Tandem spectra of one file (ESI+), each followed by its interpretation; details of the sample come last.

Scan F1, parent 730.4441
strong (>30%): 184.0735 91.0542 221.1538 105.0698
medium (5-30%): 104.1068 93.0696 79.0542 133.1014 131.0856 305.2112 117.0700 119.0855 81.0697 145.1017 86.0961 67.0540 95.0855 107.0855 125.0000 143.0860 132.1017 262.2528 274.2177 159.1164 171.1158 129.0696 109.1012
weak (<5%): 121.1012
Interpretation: Formula only (level 4): ion C41H65NO8P+; adduct uncertain. Retention time: 1259 s.
Fragment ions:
305.2112 C19H29O3+
262.2528 C18H32N+
221.1538 C14H21O2+
184.0735 C5H15NO4P+
171.1158 C13H15+
159.1164 C12H15+
145.1017 C11H13+
143.0860 C11H11+
133.1014 C10H13+
132.1017 C6H14NO2+
131.0856 C10H11+
129.0696 C10H9+
125.0000 C2H6O4P+
121.1012 C9H13+
119.0855 C9H11+
117.0700 C9H9+
109.1012 C8H13+
107.0855 C8H11+
105.0698 C8H9+
104.1068 C5H14NO+
95.0855 C7H11+
93.0696 C7H9+
91.0542 C7H7+
86.0961 C5H12N+
81.0697 C6H9+
79.0542 C6H7+
67.0540 C5H7+

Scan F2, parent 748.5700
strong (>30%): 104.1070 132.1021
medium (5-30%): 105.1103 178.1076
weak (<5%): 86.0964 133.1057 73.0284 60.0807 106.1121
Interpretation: Ion formula probably C44H78NO8+. Retention time: 1236 s.
Fragment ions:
178.1076 C7H16NO4+
132.1021 C6H14NO2+
104.1070 C5H14NO+
86.0964 C5H12N+

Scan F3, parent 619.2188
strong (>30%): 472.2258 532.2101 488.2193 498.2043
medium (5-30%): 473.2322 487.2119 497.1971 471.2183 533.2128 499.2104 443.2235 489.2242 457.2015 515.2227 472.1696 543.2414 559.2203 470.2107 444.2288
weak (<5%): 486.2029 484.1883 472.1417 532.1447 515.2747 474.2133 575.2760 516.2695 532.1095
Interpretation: Unknown. Retention time: 1252 s.

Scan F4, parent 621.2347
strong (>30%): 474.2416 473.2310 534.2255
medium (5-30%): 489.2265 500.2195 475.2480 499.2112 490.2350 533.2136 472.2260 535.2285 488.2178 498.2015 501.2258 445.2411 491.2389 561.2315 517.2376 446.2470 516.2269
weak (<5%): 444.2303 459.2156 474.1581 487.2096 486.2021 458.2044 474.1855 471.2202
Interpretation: Unknown. Retention time: 1250 s.

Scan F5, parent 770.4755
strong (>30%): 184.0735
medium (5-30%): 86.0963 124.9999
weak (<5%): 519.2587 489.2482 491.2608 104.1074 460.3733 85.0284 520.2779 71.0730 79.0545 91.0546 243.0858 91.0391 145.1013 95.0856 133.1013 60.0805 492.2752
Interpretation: PC 36:10, C44H68NO8P, [M+H]+; phosphatidylcholine by its class-specific fragments. Sum composition; the individual chains are not resolved. Retention time: 1255 s.
Fragment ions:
184.0735 C5H15NO4P+
124.9999 C2H6O4P+
86.0963 C5H12N+

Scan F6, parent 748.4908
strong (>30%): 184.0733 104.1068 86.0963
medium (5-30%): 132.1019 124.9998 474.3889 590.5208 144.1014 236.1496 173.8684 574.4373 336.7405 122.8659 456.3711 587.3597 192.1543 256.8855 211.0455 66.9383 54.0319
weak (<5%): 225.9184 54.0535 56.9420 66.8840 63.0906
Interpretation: Fragments are those of a phosphatidylcholine. Mass fits PC 34:7, C42H70NO8P, as [M+H]+. Retention time: 1263 s.
Fragment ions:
574.4373 C35H61NO3P+
236.1496 C10H22NO5+
184.0733 C5H15NO4P+
144.1014 C7H14NO2+
132.1019 C6H14NO2+
124.9998 C2H6O4P+
104.1068 C5H14NO+
86.0963 C5H12N+

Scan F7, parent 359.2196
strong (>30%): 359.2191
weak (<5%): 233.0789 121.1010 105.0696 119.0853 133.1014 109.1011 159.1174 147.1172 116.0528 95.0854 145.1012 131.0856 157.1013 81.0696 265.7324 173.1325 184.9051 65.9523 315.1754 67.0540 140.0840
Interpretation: Ion C20H32NaO4+, likely [M+Na]+ of C20H32O4; structure open. Confidence 0.99. Retention time: 1232 s.
Fragment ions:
359.2191 C20H32NaO4+ precursor
233.0789 C11H14NaO4+
173.1325 C13H17+
159.1174 C12H15+
157.1013 C12H13+
147.1172 C11H15+
145.1012 C11H13+
133.1014 C10H13+
131.0856 C10H11+
121.1010 C9H13+
119.0853 C9H11+
109.1011 C8H13+
105.0696 C8H9+
95.0854 C7H11+
81.0696 C6H9+
67.0540 C5H7+

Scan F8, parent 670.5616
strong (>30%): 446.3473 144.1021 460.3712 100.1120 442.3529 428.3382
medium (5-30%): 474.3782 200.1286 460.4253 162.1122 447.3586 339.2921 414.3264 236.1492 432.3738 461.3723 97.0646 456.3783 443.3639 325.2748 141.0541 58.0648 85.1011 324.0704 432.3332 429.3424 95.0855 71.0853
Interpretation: DGTS or DGTA betaine lipid; DGTS 29:0; C39H75NO7; [M+H]+. Retention time: 1250 s.
Fragment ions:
474.3782 C26H52NO6+
446.3473 C24H48NO6+
442.3529 C25H48NO5+
432.3332 C23H46NO6+
428.3382 C24H46NO5+
339.2921 C24H37N+•
236.1492 C10H22NO5+
200.1286 C10H18NO3+
162.1122 C7H16NO3+
144.1021 C7H14NO2+
141.0541 C7H9O3+
100.1120 C6H14N+
97.0646 C6H9O+
95.0855 C7H11+
85.1011 C6H13+
71.0853 C5H11+
58.0648 C3H8N+

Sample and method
Source given for the study: environmental samples
Instrument: Q Exactive
Preparation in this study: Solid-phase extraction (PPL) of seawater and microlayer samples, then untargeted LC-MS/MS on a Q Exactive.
Sample: material: total organic matter; extract: solid-phase extraction (PPL); setting: seaspray mesocosm
Study: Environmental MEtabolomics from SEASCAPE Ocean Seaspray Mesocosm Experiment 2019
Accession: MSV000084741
